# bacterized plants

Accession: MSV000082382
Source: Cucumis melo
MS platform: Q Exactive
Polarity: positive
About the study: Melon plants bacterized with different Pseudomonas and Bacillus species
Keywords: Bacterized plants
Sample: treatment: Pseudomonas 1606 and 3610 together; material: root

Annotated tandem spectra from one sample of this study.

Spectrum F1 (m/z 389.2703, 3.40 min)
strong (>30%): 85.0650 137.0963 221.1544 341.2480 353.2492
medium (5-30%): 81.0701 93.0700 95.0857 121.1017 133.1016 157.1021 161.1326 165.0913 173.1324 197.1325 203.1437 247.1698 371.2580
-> Fragment formulas: 341.2480 C23H33O2+, 221.1544 C14H21O2+, 85.0650 C5H9O+. Composition C24H37O4+; not identified further. Confidence 0.97.

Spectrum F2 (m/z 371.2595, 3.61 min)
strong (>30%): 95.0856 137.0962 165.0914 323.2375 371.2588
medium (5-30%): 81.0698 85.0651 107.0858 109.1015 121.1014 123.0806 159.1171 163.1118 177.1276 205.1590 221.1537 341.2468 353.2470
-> Peaks explained: 137.0962 C9H13O+, 95.0856 C7H11+. Composition C24H35O3+; not identified further. Confidence 1.00.

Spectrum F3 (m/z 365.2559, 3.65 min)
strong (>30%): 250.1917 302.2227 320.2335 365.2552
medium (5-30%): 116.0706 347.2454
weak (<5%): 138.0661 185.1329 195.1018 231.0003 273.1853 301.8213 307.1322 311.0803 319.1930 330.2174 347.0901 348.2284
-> Fragment formulas: 348.2284 C19H30N3O3+, 347.2454 C19H31N4O2+, 320.2335 C18H30N3O2+, 302.2227 C18H28N3O+, 250.1917 C14H24N3O+, 116.0706 C5H10NO2+. Likely formula C19H32N4O3 ([M+H]+, ion C19H33N4O3+). Confidence 0.71.
Ranked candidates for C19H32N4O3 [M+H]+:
  NC(CCCNc1nc2c(c(=O)[nH]1)CCCCCCCCCC2)C(=O)O (in silico) (12%)
  other (88%)
